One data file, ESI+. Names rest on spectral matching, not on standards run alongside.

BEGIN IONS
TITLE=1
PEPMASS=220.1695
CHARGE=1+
220.169 95 precursor
203.142 9 C14H19O+ loss of NH3
202.122 13
188.069 6
161.096 100 C11H13O+ loss of C3H9N
END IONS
Composition C14H22NO+; not identified further. Confidence 1.00. Eluted at 2.8 min.

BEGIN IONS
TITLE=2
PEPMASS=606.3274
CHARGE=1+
606.328 28 precursor
507.260 11 C28H35N4O5+ loss of C5H9NO
491.265 31 C28H35N4O4+
463.270 30 C27H35N4O3+
392.197 39 C23H26N3O3+
344.197 35 C19H26N3O3+
267.149 17 C17H19N2O+
263.139 35 C14H19N2O3+
245.128 69 C14H17N2O2+
217.133 76 C13H17N2O+
197.128 62 C10H17N2O2+
169.133 52 C9H17N2O+
120.081 100 C8H10N+
116.070 52 C5H10NO2+
END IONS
C33H44N5O6+; most likely C33H43N5O6 as [M+H]+. No structure assigned. Likely class: Polypeptides. Confidence 1.00. Eluted at 2.9 min.
Possible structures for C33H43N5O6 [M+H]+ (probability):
CC(C)C(N)C(=O)N1CCCC1C(=O)NC(Cc1ccccc1)C(=O)NC(Cc1ccccc1)C(=O)N1CCCC1C(=O)O (in silico) 22%
none of these 78%

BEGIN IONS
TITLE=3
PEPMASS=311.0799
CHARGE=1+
311.080 100 precursor
245.103 19 C12H13N4O2+ loss of H2O2S
230.079 3
218.023 11 C6H8N3O4S+ from *S(=O)(=O)Nc1cc(OC)nc(OC)n1
173.058 3
156.077 62 C6H10N3O2+ from *Nc1cc(OC)nc(OC)n1
156.011 55 C6H6NO2S+ from *S(=O)(=O)c1ccc(N)cc1
155.069 4
154.061 3 C6H8N3O2+ from *Nc1cc(OC)nc(OC)n1
108.044 28 C6H6NO+
92.049 5 C6H6N+ from *c1ccc(N)cc1
END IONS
[M+H]+ of Sulfadimethoxine (C12H14N4O4S); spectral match. COc1cc(NS(=O)(=O)c2ccc(N)cc2)nc(OC)n1 Stereochemistry is not determined. Eluted at 2.9 min.

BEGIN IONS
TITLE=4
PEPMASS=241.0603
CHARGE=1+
241.061 76 precursor
224.143 18
223.050 100 C13H7N2O2+ loss of H2O
195.055 4 C12H7N2O+ loss of CH2O2
113.060 8
END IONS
C13H9N2O3+; most likely C13H8N2O3 as [M+H]+. No structure assigned. Confidence 0.87. Eluted at 3.0 min.
Possible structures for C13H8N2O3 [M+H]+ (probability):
1,4-DPCA, O=C(O)c1c[nH]c2c(ccc3cccnc32)c1=O 37%
6-hydroxyphenazine-1-carboxylic acid, O=C(O)c1cccc2nc3c(O)cccc3nc12 7%
none of these 56%

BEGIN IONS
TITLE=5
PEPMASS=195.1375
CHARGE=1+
177.127 25 C12H17O+ loss of H2O
167.143 30 C11H19O+ loss of CO
159.117 17 C12H15+ loss of 2 H2O
149.132 71 C11H17+ loss of CH2O2
136.047 9
123.117 10 C9H15+ loss of C3H4O2
121.101 100 C9H13+ loss of C3H6O2
111.080 14 C7H11O+ loss of C5H8O
109.101 40 C8H13+ loss of C4H6O2
107.085 27 C8H11+ loss of C4H8O2
95.085 22 C7H11+
93.070 13 C7H9+
83.086 57 C6H11+
81.070 15 C6H9+
END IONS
Composition C12H19O2+; not identified further. Confidence 1.00. Eluted at 3.0 min.

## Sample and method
Organism: Homo sapiens
Mass spectrometer: Q Exactive
Sample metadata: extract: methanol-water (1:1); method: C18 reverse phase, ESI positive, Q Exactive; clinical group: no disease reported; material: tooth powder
Data set: phase2 1000 teeth
